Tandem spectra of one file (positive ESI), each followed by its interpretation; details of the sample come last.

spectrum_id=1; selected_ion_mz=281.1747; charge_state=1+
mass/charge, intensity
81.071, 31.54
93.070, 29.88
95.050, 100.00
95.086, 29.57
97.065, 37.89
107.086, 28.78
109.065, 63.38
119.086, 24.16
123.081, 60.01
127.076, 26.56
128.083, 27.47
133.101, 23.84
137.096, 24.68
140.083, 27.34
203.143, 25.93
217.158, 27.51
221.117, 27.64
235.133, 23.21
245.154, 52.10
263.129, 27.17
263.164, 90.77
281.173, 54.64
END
Unassigned. Retention time: 412 s.

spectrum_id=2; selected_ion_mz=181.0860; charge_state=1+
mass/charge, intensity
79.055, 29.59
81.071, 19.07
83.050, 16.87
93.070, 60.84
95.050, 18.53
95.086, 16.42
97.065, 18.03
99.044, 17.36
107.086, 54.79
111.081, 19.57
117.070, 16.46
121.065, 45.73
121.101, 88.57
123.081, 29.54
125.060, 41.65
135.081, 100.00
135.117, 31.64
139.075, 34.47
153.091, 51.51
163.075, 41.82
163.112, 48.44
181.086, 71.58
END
Ion formula C10H13O3+; adduct and structure open. Retention time: 411 s.
Peak assignments: 79.055 C6H7+; 81.071 C6H9+; 83.050 C5H7O+; 93.070 C7H9+; 95.050 C6H7O+; 95.086 C7H11+; 97.065 C6H9O+; 99.044 C5H7O2+; 107.086 C8H11+; 111.081 C7H11O+; 117.070 C9H9+; 121.065 C8H9O+; 125.060 C7H9O2+; 139.075 C8H11O2+; 153.091 C9H13O2+; 163.075 C10H11O2+; 181.086 precursor

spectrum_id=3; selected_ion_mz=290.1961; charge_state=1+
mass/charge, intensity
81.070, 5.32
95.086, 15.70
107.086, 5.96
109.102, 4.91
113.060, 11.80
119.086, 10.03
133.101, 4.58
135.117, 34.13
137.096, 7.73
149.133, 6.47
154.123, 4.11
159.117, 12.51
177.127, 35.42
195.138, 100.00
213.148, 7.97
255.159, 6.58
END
Ion formula C14H28NO5+; adduct and structure open. Retention time: 412 s.
Peak assignments: 81.070 C6H9+; 95.086 C7H11+; 107.086 C8H11+; 109.102 C8H13+; 113.060 C6H9O2+; 119.086 C9H11+; 135.117 C10H15+; 149.133 C11H17+; 154.123 C9H16NO+; 159.117 C12H15+; 177.127 C12H17O+; 195.138 C12H19O2+; 213.148 C12H21O3+; 255.159 C14H23O4+

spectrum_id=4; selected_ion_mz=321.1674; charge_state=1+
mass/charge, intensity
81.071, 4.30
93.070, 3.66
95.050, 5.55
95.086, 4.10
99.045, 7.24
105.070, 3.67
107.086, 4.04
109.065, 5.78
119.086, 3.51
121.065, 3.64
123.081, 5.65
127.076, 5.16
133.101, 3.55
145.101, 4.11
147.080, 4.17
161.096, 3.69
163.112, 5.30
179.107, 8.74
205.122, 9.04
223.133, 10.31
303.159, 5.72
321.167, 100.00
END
C16H26NaO5+; most likely C16H26O5 as [M+Na]+. No structure assigned. Retention time: 411 s.
Peak assignments: 81.071 C6H9+; 93.070 C7H9+; 95.050 C6H7O+; 95.086 C7H11+; 99.045 C5H7O2+; 105.070 C8H9+; 107.086 C8H11+; 109.065 C7H9O+; 119.086 C9H11+; 121.065 C8H9O+; 127.076 C7H11O2+; 145.101 C11H13+; 147.080 C10H11O+; 161.096 C11H13O+; 163.112 C11H15O+; 179.107 C11H15O2+; 205.122 C13H17O2+; 223.133 C13H19O3+; 321.167 precursor

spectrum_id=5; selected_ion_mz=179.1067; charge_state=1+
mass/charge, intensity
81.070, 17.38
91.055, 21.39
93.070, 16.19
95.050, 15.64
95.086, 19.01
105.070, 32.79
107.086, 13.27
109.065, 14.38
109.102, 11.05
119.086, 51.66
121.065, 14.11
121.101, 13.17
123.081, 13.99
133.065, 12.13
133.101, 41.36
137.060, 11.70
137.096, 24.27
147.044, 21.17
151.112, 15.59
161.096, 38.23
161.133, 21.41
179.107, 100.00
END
Ion formula C11H15O2+; adduct and structure open. Retention time: 413 s.
Peak assignments: 81.070 C6H9+; 91.055 C7H7+; 93.070 C7H9+; 95.050 C6H7O+; 95.086 C7H11+; 105.070 C8H9+; 107.086 C8H11+; 109.065 C7H9O+; 109.102 C8H13+; 119.086 C9H11+; 121.065 C8H9O+; 133.065 C9H9O+; 137.060 C8H9O2+; 151.112 C10H15O+; 161.096 C11H13O+; 179.107 precursor

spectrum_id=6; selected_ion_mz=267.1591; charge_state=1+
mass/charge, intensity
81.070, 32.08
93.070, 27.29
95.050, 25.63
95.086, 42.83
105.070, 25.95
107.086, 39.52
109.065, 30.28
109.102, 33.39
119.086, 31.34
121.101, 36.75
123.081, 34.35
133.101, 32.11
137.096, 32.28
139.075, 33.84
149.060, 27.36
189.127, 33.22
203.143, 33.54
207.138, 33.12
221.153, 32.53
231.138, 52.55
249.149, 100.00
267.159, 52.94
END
Ion formula C15H23O4+; adduct and structure open. Retention time: 410 s.
Peak assignments: 81.070 C6H9+; 93.070 C7H9+; 95.050 C6H7O+; 95.086 C7H11+; 105.070 C8H9+; 107.086 C8H11+; 109.065 C7H9O+; 109.102 C8H13+; 119.086 C9H11+; 139.075 C8H11O2+; 149.060 C9H9O2+; 189.127 C13H17O+; 203.143 C14H19O+; 207.138 C13H19O2+; 221.153 C14H21O2+; 231.138 C15H19O2+; 249.149 C15H21O3+; 267.159 precursor

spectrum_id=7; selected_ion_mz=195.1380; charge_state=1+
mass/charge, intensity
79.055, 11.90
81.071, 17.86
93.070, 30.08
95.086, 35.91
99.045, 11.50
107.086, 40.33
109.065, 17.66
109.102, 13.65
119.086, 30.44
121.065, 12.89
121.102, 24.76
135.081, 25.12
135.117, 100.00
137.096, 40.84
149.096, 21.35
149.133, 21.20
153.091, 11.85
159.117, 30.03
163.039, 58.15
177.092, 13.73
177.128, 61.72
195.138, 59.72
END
Ion formula C12H19O2+; adduct and structure open. Possibly formed in the source. Retention time: 410 s.
Peak assignments: 79.055 C6H7+; 81.071 C6H9+; 93.070 C7H9+; 95.086 C7H11+; 99.045 C5H7O2+; 107.086 C8H11+; 109.065 C7H9O+; 109.102 C8H13+; 119.086 C9H11+; 121.065 C8H9O+; 135.117 C10H15+; 149.133 C11H17+; 153.091 C9H13O2+; 159.117 C12H15+; 177.128 C12H17O+; 195.138 precursor

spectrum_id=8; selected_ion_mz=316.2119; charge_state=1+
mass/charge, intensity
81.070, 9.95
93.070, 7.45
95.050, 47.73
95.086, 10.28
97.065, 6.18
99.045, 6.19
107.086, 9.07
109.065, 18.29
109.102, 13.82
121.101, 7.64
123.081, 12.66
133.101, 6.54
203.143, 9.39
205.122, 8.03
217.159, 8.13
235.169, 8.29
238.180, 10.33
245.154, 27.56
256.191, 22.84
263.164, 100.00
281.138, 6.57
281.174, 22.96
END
Ion formula C16H30NO5+; adduct and structure open. Retention time: 411 s.
Peak assignments: 81.070 C6H9+; 93.070 C7H9+; 95.050 C6H7O+; 95.086 C7H11+; 97.065 C6H9O+; 99.045 C5H7O2+; 107.086 C8H11+; 109.065 C7H9O+; 109.102 C8H13+; 203.143 C14H19O+; 205.122 C13H17O2+; 217.159 C15H21O+; 235.169 C15H23O2+; 238.180 C14H24NO2+; 245.154 C16H21O2+; 256.191 C14H26NO3+; 263.164 C16H23O3+

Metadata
Study organism: Lingulodinium
Mass spectrometer: Q Exactive
Material: sea spray aerosol (PPL extracted)
Setting: coastal pier, red tide bloom
Method: positive mode
Project: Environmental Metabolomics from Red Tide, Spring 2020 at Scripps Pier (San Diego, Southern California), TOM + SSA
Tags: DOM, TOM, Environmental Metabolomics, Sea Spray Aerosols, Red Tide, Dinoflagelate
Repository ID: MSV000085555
